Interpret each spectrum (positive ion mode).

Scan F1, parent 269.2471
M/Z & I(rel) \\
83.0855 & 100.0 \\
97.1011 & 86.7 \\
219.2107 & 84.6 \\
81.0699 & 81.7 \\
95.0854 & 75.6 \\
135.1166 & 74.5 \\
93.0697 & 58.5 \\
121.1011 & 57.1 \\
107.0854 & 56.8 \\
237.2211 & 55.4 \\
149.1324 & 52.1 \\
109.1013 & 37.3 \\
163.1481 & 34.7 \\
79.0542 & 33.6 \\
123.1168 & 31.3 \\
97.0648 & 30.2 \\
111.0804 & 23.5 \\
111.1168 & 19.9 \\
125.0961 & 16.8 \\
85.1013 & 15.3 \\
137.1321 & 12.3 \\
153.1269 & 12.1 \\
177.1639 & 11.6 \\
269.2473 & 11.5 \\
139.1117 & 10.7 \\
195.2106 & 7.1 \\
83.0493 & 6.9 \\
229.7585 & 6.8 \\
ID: The ion is C17H33O2+. Estimated probability 1.00. Elutes at 419 s.
Chance of each structure for C17H34O3 [M+H-H2O]+: methyl 7-hydroxyhexadecanoate, CCCCCCCCCC(O)CCCCCC(=O)OC (7%); methyl 10-hydroxyhexadecanoate, CCCCCCC(O)CCCCCCCCC(=O)OC (7%); methyl 8-hydroxyhexadecanoate, CCCCCCCCC(O)CCCCCCC(=O)OC (6%); methyl 6-hydroxyhexadecanoate, CCCCCCCCCCC(O)CCCCC(=O)OC (5%); methyl 9-hydroxyhexadecanoate, CCCCCCCC(O)CCCCCCCC(=O)OC (3%); other (72%)
Peak formulas, by exact mass: m/z 269.2473 C17H33O2+ precursor; m/z 237.2211 C16H29O+ (loss of CH4O); m/z 219.2107 C16H27+ (loss of CH6O2); m/z 195.2106 C14H27+ (loss of C3H6O2); m/z 153.1269 C10H17O+ (loss of C7H16O); m/z 139.1117 C9H15O+ (loss of C8H18O); m/z 137.1321 C10H17+ (loss of C7H16O2); m/z 135.1166 C10H15+ (loss of C7H18O2); m/z 123.1168 C9H15+ (loss of C8H18O2); m/z 111.1168 C8H15+ (loss of C9H18O2); m/z 111.0804 C7H11O+ (loss of C10H22O); m/z 109.1013 C8H13+ (loss of C9H20O2); m/z 107.0854 C8H11+ (loss of C9H22O2); m/z 97.1011 C7H13+ (loss of C10H20O2); m/z 97.0648 C6H9O+ (loss of C11H24O); m/z 95.0854 C7H11+ (loss of C10H22O2); m/z 93.0697 C7H9+ (loss of C10H24O2); m/z 85.1013 C6H13+ (loss of C11H20O2); m/z 83.0855 C6H11+ (loss of C11H22O2); m/z 83.0493 C5H7O+ (loss of C12H26O); m/z 81.0699 C6H9+ (loss of C11H24O2); m/z 79.0542 C6H7+ (loss of C11H26O2)

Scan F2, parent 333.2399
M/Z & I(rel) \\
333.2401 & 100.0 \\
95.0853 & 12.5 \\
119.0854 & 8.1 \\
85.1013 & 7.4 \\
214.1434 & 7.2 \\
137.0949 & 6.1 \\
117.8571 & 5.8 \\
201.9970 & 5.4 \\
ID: The ion is C19H34NaO3+. This ion alone may not settle the call. Estimated probability 0.98. Elutes at 435 s.
Peak formulas, by exact mass: m/z 333.2401 C19H34NaO3+ precursor; m/z 119.0854 C9H11+; m/z 95.0853 C7H11+; m/z 85.1013 C6H13+

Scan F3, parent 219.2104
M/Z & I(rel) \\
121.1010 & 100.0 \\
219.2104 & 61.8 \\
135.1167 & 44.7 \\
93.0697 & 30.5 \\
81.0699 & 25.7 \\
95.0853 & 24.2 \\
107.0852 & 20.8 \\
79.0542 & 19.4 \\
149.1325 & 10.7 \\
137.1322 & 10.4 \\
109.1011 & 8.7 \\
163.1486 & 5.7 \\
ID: The ion is C16H27+. Estimated probability 1.00. Elutes at 439 s.
Peak formulas, by exact mass: m/z 219.2104 C16H27+ precursor; m/z 163.1486 C12H19+ (loss of C4H8); m/z 149.1325 C11H17+ (loss of C5H10); m/z 137.1322 C10H17+ (loss of C6H10); m/z 135.1167 C10H15+ (loss of C6H12); m/z 109.1011 C8H13+ (loss of C8H14); m/z 107.0852 C8H11+ (loss of C8H16); m/z 95.0853 C7H11+ (loss of C9H16); m/z 93.0697 C7H9+ (loss of C9H18); m/z 81.0699 C6H9+ (loss of C10H18); m/z 79.0542 C6H7+ (loss of C10H20)

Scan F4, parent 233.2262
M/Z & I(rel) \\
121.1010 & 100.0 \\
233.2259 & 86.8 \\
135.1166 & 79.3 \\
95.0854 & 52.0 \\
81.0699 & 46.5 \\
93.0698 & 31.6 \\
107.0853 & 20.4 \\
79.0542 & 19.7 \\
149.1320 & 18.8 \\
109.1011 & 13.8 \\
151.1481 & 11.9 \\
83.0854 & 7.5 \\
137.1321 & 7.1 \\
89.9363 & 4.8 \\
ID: The ion is C17H29+. Estimated probability 1.00. Elutes at 453 s.
Peak formulas, by exact mass: m/z 233.2259 C17H29+ precursor; m/z 151.1481 C11H19+ (loss of C6H10); m/z 149.1320 C11H17+ (loss of C6H12); m/z 137.1321 C10H17+ (loss of C7H12); m/z 135.1166 C10H15+ (loss of C7H14); m/z 109.1011 C8H13+ (loss of C9H16); m/z 107.0853 C8H11+ (loss of C9H18); m/z 95.0854 C7H11+ (loss of C10H18); m/z 93.0698 C7H9+ (loss of C10H20); m/z 83.0854 C6H11+ (loss of C11H18); m/z 81.0699 C6H9+ (loss of C11H20); m/z 79.0542 C6H7+ (loss of C11H22)

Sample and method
Organism listed for the study: Homo sapiens
Acquired on: Q Exactive
Extract: ethanol
Material: surface swab
Setting: house
Dataset: Homechem LCMS data
Tags: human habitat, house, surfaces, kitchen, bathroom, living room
